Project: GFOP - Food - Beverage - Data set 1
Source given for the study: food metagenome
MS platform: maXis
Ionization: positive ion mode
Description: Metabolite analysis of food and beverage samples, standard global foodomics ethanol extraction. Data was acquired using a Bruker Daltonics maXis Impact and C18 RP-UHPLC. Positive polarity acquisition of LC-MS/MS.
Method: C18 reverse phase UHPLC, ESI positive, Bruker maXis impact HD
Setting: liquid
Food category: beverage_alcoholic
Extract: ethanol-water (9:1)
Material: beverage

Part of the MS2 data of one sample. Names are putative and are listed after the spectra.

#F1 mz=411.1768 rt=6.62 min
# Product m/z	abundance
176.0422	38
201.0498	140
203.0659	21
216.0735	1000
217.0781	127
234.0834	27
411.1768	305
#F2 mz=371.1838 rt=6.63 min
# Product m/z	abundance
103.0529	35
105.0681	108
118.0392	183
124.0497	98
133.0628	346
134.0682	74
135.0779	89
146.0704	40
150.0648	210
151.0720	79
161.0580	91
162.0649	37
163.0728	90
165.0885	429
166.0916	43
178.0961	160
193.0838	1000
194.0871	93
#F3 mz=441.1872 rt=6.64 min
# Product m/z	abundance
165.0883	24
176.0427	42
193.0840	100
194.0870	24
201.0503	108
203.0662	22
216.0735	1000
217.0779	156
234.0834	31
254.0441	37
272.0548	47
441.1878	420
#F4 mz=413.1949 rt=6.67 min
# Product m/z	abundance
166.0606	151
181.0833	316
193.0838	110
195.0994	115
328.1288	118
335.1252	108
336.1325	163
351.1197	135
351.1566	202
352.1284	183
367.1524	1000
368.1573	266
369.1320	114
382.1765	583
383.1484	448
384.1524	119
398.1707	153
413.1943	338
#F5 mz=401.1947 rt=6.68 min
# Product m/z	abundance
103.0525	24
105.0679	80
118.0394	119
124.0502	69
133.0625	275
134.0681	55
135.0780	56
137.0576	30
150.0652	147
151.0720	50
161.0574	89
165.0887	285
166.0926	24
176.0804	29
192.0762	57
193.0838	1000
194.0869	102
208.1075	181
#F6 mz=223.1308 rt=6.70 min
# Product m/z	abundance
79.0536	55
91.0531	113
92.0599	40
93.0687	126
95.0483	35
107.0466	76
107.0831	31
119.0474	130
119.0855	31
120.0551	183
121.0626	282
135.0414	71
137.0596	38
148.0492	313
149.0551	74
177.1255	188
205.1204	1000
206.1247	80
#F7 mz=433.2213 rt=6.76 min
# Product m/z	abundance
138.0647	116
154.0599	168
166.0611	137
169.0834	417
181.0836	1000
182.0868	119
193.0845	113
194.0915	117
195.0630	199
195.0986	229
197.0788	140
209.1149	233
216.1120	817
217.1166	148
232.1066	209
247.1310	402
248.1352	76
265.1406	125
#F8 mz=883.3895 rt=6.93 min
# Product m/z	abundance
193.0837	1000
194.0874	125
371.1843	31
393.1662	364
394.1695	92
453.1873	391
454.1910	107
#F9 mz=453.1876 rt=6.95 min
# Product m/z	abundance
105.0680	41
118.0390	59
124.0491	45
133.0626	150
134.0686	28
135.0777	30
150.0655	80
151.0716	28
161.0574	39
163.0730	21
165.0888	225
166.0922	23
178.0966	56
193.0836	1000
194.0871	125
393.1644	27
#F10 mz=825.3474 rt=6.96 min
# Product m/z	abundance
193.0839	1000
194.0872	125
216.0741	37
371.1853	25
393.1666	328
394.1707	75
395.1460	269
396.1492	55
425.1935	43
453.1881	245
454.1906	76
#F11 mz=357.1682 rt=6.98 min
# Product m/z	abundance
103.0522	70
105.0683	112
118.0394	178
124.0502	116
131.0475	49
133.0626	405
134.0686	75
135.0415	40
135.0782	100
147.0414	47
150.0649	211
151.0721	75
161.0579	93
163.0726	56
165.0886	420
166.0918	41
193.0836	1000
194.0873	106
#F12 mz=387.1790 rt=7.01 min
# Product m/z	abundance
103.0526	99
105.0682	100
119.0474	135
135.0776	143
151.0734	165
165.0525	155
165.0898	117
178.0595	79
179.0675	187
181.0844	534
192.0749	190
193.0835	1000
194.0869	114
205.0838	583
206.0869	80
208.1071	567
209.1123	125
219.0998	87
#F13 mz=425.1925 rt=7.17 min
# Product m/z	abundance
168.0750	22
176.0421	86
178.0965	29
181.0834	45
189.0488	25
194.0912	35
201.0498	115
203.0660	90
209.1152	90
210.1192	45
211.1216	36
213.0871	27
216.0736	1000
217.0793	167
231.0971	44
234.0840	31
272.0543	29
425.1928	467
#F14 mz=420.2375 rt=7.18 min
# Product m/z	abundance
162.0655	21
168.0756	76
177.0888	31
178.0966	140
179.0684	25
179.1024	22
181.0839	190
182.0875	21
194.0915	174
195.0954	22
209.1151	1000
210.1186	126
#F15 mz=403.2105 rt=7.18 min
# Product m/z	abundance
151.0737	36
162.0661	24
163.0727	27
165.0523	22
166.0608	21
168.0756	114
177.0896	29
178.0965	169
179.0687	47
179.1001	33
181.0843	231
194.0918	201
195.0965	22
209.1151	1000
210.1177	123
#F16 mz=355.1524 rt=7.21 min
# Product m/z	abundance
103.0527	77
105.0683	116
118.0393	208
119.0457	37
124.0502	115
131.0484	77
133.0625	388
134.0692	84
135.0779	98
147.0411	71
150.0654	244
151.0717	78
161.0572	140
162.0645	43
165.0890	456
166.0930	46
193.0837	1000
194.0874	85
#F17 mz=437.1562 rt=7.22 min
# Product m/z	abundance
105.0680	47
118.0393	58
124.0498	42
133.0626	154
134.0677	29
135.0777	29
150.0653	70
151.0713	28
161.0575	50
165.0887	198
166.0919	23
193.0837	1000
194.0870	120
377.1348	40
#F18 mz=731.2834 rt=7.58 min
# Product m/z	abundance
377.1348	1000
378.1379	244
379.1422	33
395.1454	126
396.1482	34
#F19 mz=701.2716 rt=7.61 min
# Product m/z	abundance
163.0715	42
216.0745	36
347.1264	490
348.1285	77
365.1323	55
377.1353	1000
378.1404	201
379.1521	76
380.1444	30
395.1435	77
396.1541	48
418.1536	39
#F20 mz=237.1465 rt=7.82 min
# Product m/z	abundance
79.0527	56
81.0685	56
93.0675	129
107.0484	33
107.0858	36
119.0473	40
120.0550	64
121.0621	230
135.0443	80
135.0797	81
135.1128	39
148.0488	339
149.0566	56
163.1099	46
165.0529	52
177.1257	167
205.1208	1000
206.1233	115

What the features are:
F1 (411.1768): C22H28NaO6+; most likely C22H28O6 as [M+Na]+. No structure assigned.
Chance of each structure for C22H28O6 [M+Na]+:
  C=CCc1cc(OC)c(OC(C)C(O)c2ccc(OC)c(OC)c2)c(OC)c1 0.30
  C=CCc1cc(OC)c(OC(C)C(OC)c2ccc(O)c(OC)c2)c(OC)c1 0.19
  something else 0.51
Fragment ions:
  201.0498 = C10H10NaO3+
  411.1768 = C22H28NaO6+ precursor
F2 (371.1838): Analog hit: 2-(4-Allyl-2,6-dimethoxyphenoxy)-1-(3,4,5-trimethoxyphenyl)-1-propanol | C=CCc1cc(OC)c(OC(C)C(O)c2cc(OC)c(OC)c(OC)c2)c(OC)c1 | [M+H-H2O]+ | delta -30.0106 | -CH2O. That gives C22H27O5+.
Fragment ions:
  103.0529 = C8H7+
  105.0681 = C8H9+
  133.0628 = C9H9O+
  135.0779 = C9H11O+
  161.0580 = C10H9O2+
  163.0728 = C10H11O2+
  165.0885 = C10H13O2+
  193.0838 = C11H13O3+ loss of C11H14O2
F3 (441.1872): Level 2: 2-(4-Allyl-2,6-dimethoxyphenoxy)-1-(3,4,5-trimethoxyphenyl)-1-propanol | C23H30O7 | [M+Na]+ | c1(OC(C)C(O)c2cc(OC)c(OC)c(OC)c2)c(OC)cc(CC=C)cc1OC.
Fragment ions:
  201.0503 = C10H10NaO3+
  441.1878 = C23H30NaO7+ precursor
F4 (413.1949): Composition C24H29O6+; not identified further.
Fragment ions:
  181.0833 = C10H13O3+
  193.0838 = C11H13O3+
  195.0994 = C11H15O3+
  335.1252 = C21H19O4+ loss of C3H10O2
  351.1197 = C21H19O5+ loss of C3H10O
  351.1566 = C22H23O4+ loss of C2H6O2
  367.1524 = C22H23O5+ loss of C2H6O
  369.1320 = C21H21O6+ loss of C3H8
  413.1943 = C24H29O6+ precursor
F5 (401.1947): Level 2: 2-(4-Allyl-2,6-dimethoxyphenoxy)-1-(3,4,5-trimethoxyphenyl)-1-propanol | C23H30O7 | [M+H-H2O]+ | C=CCc1cc(OC)c(OC(C)C(O)c2cc(OC)c(OC)c(OC)c2)c(OC)c1.
Fragment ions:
  103.0525 = C8H7+
  105.0679 = C8H9+
  133.0625 = C9H9O+
  135.0780 = C9H11O+
  137.0576 = C8H9O2+
  161.0574 = C10H9O2+
  165.0887 = C10H13O2+
  193.0838 = C11H13O3+ (*Oc1c(OC)cc(CC=C)cc1OC)
F6 (223.1308): C13H19O3+; most likely C13H18O3 as [M+H]+. No structure assigned.
Chance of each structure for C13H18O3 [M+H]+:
  1-(2,6-dihydroxy-4-pentylphenyl)ethanone, CCCCCc1cc(O)c(C(C)=O)c(O)c1 0.06
  2-hydroxy-3-methyl-5-(3-methylbutyl)benzoic acid, Cc1cc(CCC(C)C)cc(C(=O)O)c1O 0.04
  1-(2,4-dihydroxy-3-pentylphenyl)ethanone, CCCCCc1c(O)ccc(C(C)=O)c1O 0.03
  something else 0.87
Fragment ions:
  79.0536 = C6H7+ loss of C7H12O3
  91.0531 = C7H7+ loss of C6H12O3
  93.0687 = C7H9+ loss of C6H10O3
  107.0466 = C7H7O+ loss of C6H12O2
  119.0474 = C8H7O+ loss of C5H12O2
  121.0626 = C8H9O+ loss of C5H10O2
  135.0414 = C8H7O2+ loss of C5H12O
  177.1255 = C12H17O+ loss of CH2O2
  205.1204 = C13H17O2+ loss of H2O
F7 (433.2213): 3,4-dimethyl-2,5-bis(3,4,5-trimethoxyphenyl)oxolane, C24H32O7, [M+H]+, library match (level 2). SMILES COc1cc(C2OC(c3cc(OC)c(OC)c(OC)c3)C(C)C2C)cc(OC)c1OC. Compound class: Lignans, neolignans and related compounds > Furanoid lignans.
Fragment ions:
  169.0834 = C9H13O3+ (*c1cc(OC)c(OC)c(OC)c1)
  181.0836 = C10H13O3+
  193.0845 = C11H13O3+
  195.0630 = C10H11O4+
  195.0986 = C11H15O3+
  197.0788 = C10H13O4+
  209.1149 = C12H17O3+
  247.1310 = C15H19O3+ loss of C9H14O4
  265.1406 = C15H21O4+ (*C1OC(c2cc(OC)c(OC)c(OC)c2)C(C)C1C)
F8 (883.3895): Composition C48H60NaO14+; not identified further. Likely class: Benzene and substituted derivatives.
Chance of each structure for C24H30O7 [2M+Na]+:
  C=CCc1cc(OC)c(OC(C)C(OC(C)=O)c2ccc(OC)c(OC)c2)c(OC)c1 0.30
  C=CCc1ccc(OC)c(OC(C)C(OC(C)=O)c2ccc(OC)c(OC)c2)c1OC 0.16
  Piperkadsin b, C=CCC1(C(C)C(OC(C)=O)c2ccc(OC)c(OC)c2)C=C(OC)C(OC)=CC1=O 0.06
  something else 0.48
Fragment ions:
  193.0837 = C11H13O3+
F9 (453.1876): 2-(4-Allyl-2,6-dimethoxyphenoxy)-1-(3,4-dimethoxyphenyl)propyl acetate, C24H30O7, [M+Na]+, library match (level 2). SMILES C=CCc1cc(OC)c(OC(C)C(OC(C)=O)c2ccc(OC)c(OC)c2)c(OC)c1 Co-elutes with F8, which gives this ion as a fragment: possibly formed in the source.
Fragment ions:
  105.0680 = C8H9+
  133.0626 = C9H9O+
  161.0574 = C10H9O2+
  163.0730 = C10H11O2+
  165.0888 = C10H13O2+
  193.0836 = C11H13O3+ (*Oc1c(OC)cc(CC=C)cc1OC)
F10 (825.3474): Not annotated.
F11 (357.1682): C21H26O6, seen as [M+H-H2O]+. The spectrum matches 4-[2-(2,6-dimethoxy-4-prop-2-enylphenoxy)-1-hydroxypropyl]-2-methoxyphenol, c1(OC)cc(CC=C)cc(OC)c1OC(C)C(O)c1ccc(O)c(OC)c1 (MSI level 2).
Fragment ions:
  103.0522 = C8H7+
  105.0683 = C8H9+
  131.0475 = C9H7O+
  133.0626 = C9H9O+
  135.0415 = C8H7O2+
  135.0782 = C9H11O+
  147.0414 = C9H7O2+
  161.0579 = C10H9O2+ loss of C11H16O3
  163.0726 = C10H11O2+ loss of C11H14O3
  165.0886 = C10H13O2+ loss of C11H12O3
  193.0836 = C11H13O3+ (*Oc1c(OC)cc(CC=C)cc1OC)
F12 (387.1790): Composition C22H27O6+; not identified further.
Fragment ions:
  103.0526 = C8H7+
  105.0682 = C8H9+
  119.0474 = C8H7O+
  135.0776 = C9H11O+
  151.0734 = C9H11O2+
  165.0525 = C9H9O3+
  165.0898 = C10H13O2+
  179.0675 = C10H11O3+
  181.0844 = C10H13O3+
  193.0835 = C11H13O3+ loss of C11H14O3
  205.0838 = C12H13O3+ loss of C10H14O3
  219.0998 = C13H15O3+ loss of C9H12O3
F13 (425.1925): C23H30NaO6+; most likely C23H30O6 as [M+Na]+. No structure assigned. Likely class: Benzene and substituted derivatives.
Chance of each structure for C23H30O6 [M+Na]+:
  C=CCc1cc(OC)c(OC(C)Cc2cc(OC)c(OC)c(OC)c2)c(OC)c1 0.48
  C=CCc1cc(OC)c(OC(C)C(OCC)c2ccc(O)c(OC)c2)c(OC)c1 0.09
  something else 0.43
Fragment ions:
  181.0834 = C10H13O3+
  201.0498 = C10H10NaO3+
  203.0660 = C10H12NaO3+
  209.1152 = C12H17O3+
  425.1928 = C23H30NaO6+ precursor
F14 (420.2375): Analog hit: 3-[3-methoxy-4-[1-(3,4,5-trimethoxyphenyl)propan-2-yloxy]phenyl]prop-2-en-1-ol | COc1cc(C=CCO)ccc1OC(C)Cc1cc(OC)c(OC)c(OC)c1 | [M+NH4]+ | delta +14.0157 | +CH2. Ion C23H34NO6+, neutral C23H30O6. Reads as one more CH2 (methylated form or homolog).
Fragment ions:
  177.0888 = C11H13O2+
  179.0684 = C10H11O3+
  181.0839 = C10H13O3+
  209.1151 = C12H17O3+
F15 (403.2105): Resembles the [M+H]+ spectrum of 3-[3-methoxy-4-[1-(3,4,5-trimethoxyphenyl)propan-2-yloxy]phenyl]prop-2-en-1-ol (COc1cc(C=CCO)ccc1OC(C)Cc1cc(OC)c(OC)c(OC)c1, m/z 389.1959); the precursor differs by +CH2. Formula C23H30O6, [M+H]+. Likely change: one more CH2 (methylated form or homolog). Treat the relationship as a lead only.
Fragment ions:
  151.0737 = C9H11O2+
  163.0727 = C10H11O2+
  165.0523 = C9H9O3+
  177.0896 = C11H13O2+
  179.0687 = C10H11O3+
  181.0843 = C10H13O3+
  209.1151 = C12H17O3+ loss of C11H14O3
F16 (355.1524): Composition C21H23O5+; not identified further.
Chance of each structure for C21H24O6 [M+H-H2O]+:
  C=CCc1cc(OC)c(OC(C)C(O)c2ccc3c(c2)OCO3)c(OC)c1 0.39
  something else 0.61
Fragment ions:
  103.0527 = C8H7+
  105.0683 = C8H9+
  131.0484 = C9H7O+
  133.0625 = C9H9O+
  135.0779 = C9H11O+
  147.0411 = C9H7O2+
  161.0572 = C10H9O2+ loss of C11H14O3
  165.0890 = C10H13O2+ loss of C11H10O3
  193.0837 = C11H13O3+ loss of C10H10O2
F17 (437.1562): Composition C23H26NaO7+; not identified further. Likely class: Benzene and substituted derivatives.
Fragment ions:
  105.0680 = C8H9+
  133.0626 = C9H9O+
  161.0575 = C10H9O2+
  165.0887 = C10H13O2+
  193.0837 = C11H13O3+
F18 (731.2834): Composition C42H44NaO10+; not identified further.
F19 (701.2716): Unknown.
F20 (237.1465): C14H21O3+; most likely C14H20O3 as [M+H]+. No structure assigned. Likely class: Benzene and substituted derivatives.
Fragment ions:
  79.0527 = C6H7+ loss of C8H14O3
  81.0685 = C6H9+ loss of C8H12O3
  93.0675 = C7H9+ loss of C7H12O3
  119.0473 = C8H7O+ loss of C6H14O2
  121.0621 = C8H9O+ loss of C6H12O2
  135.0797 = C9H11O+ loss of C5H10O2
  149.0566 = C9H9O2+ loss of C5H12O
  163.1099 = C11H15O+ loss of C3H6O2
  165.0529 = C9H9O3+ loss of C5H12
  177.1257 = C12H17O+ loss of C2H4O2
  205.1208 = C13H17O2+ loss of CH4O
